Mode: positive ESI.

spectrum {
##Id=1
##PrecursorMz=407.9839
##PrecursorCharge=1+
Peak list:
[61.0287] 751 C2H5O2+
[73.0282] 151 C3H5O2+
[85.0284] 499 C4H5O2+
[97.0284] 200 C5H5O2+
[123.0547] 81
[163.8150] 82
[167.0130] 999
[241.9353] 130
[385.0129] 83
}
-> The ion is C14H16BrClNO6+. Class: Organooxygen compounds. (p = 1.00).

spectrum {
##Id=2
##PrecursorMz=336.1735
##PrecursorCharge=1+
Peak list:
[58.0653] 999 C3H8N+ dimethyliminium
[156.0806] 165 C11H10N+
[157.0884] 330 C11H11N+•
[158.0962] 66 C11H12N+
}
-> [M+H]+ of C17H25N3O2S: Almotriptan, CN(C)CCc1c[nH]c2ccc(CS(=O)(=O)N3CCCC3)cc12. Class: Indoles and derivatives. (p = 0.96).
Structure candidates for C17H25N3O2S [M+H]+, most likely first: Almotriptan, CN(C)CCc1c[nH]c2ccc(CS(=O)(=O)N3CCCC3)cc12, p=0.96 | something else, p=0.04

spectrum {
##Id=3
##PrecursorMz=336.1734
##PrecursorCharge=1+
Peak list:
[58.0653] 999 C3H8N+ dimethyliminium
[156.0806] 159 C11H10N+
[157.0884] 320 C11H11N+•
[158.0962] 67 C11H12N+
}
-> [M+H]+ of C17H25N3O2S: Almotriptan, CN(C)CCc1c[nH]c2ccc(CS(=O)(=O)N3CCCC3)cc12. Class: Indoles and derivatives. (p = 0.96).
Structure candidates for C17H25N3O2S [M+H]+, most likely first: Almotriptan, CN(C)CCc1c[nH]c2ccc(CS(=O)(=O)N3CCCC3)cc12, p=0.96 | something else, p=0.04

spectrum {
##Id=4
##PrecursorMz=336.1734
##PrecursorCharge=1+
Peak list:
[58.0653] 999 C3H8N+ dimethyliminium
[156.0806] 22
[157.0884] 27
[158.0962] 82 C11H12N+
[201.1384] 129 C13H17N2+ from *Cc1ccc2[nH]cc(CCN(C)C)c2c1
[291.1158] 192 C15H19N2O2S+ (C2H7N lost)
[336.1735] 41 C17H26N3O2S+ precursor
}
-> [M+H]+ of C17H25N3O2S: Almotriptan, CN(C)CCc1c[nH]c2ccc(CS(=O)(=O)N3CCCC3)cc12. (p = 0.98).
Structure candidates for C17H25N3O2S [M+H]+, most likely first: Almotriptan, CN(C)CCc1c[nH]c2ccc(CS(=O)(=O)N3CCCC3)cc12, p=0.98 | something else, p=0.02

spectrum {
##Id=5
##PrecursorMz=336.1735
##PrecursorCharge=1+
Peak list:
[58.0653] 999 C3H8N+ dimethyliminium
[156.0806] 21
[157.0885] 25
[158.0963] 70 C11H12N+
[201.1385] 140 C13H17N2+ from *Cc1ccc2[nH]cc(CCN(C)C)c2c1
[291.1158] 192 C15H19N2O2S+ (C2H7N lost)
[336.1736] 39 C17H26N3O2S+ precursor
}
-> [M+H]+ of C17H25N3O2S: Almotriptan, CN(C)CCc1c[nH]c2ccc(CS(=O)(=O)N3CCCC3)cc12. Class: Indoles and derivatives. (p = 0.98).
Structure candidates for C17H25N3O2S [M+H]+, most likely first: Almotriptan, CN(C)CCc1c[nH]c2ccc(CS(=O)(=O)N3CCCC3)cc12, p=0.98 | something else, p=0.02

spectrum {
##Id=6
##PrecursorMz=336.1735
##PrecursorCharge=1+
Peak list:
[58.0653] 999 C3H8N+ dimethyliminium
[156.0806] 66 C11H10N+
[157.0884] 140 C11H11N+•
[158.0963] 97 C11H12N+
[201.1383] 30
[291.1160] 101 C15H19N2O2S+ (C2H7N lost)
}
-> [M+H]+ of C17H25N3O2S: Almotriptan, CN(C)CCc1c[nH]c2ccc(CS(=O)(=O)N3CCCC3)cc12. Class: Indoles and derivatives. (p = 0.98).
Structure candidates for C17H25N3O2S [M+H]+, most likely first: Almotriptan, CN(C)CCc1c[nH]c2ccc(CS(=O)(=O)N3CCCC3)cc12, p=0.98 | something else, p=0.02

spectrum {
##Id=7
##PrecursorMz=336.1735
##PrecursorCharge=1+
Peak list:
[58.0653] 999 C3H8N+ dimethyliminium
[157.0885] 22
[158.0963] 70 C11H12N+
[201.1384] 112 C13H17N2+ from *Cc1ccc2[nH]cc(CCN(C)C)c2c1
[291.1158] 135 C15H19N2O2S+ (C2H7N lost)
[336.1738] 29 C17H26N3O2S+ precursor
}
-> [M+H]+ of C17H25N3O2S: Almotriptan, CN(C)CCc1c[nH]c2ccc(CS(=O)(=O)N3CCCC3)cc12. Class: Indoles and derivatives. (p = 0.98).
Structure candidates for C17H25N3O2S [M+H]+, most likely first: Almotriptan, CN(C)CCc1c[nH]c2ccc(CS(=O)(=O)N3CCCC3)cc12, p=0.98 | something else, p=0.02

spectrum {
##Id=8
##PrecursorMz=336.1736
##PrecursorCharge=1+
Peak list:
[58.0653] 999 C3H8N+ dimethyliminium
[156.0806] 24
[157.0884] 27
[158.0962] 81 C11H12N+
[201.1384] 140 C13H17N2+ from *Cc1ccc2[nH]cc(CCN(C)C)c2c1
[291.1158] 210 C15H19N2O2S+ (C2H7N lost)
[336.1736] 44 C17H26N3O2S+ precursor
}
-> [M+H]+ of C17H25N3O2S: Almotriptan, CN(C)CCc1c[nH]c2ccc(CS(=O)(=O)N3CCCC3)cc12. Class: Indoles and derivatives. (p = 0.98).
Structure candidates for C17H25N3O2S [M+H]+, most likely first: Almotriptan, CN(C)CCc1c[nH]c2ccc(CS(=O)(=O)N3CCCC3)cc12, p=0.98 | something else, p=0.02
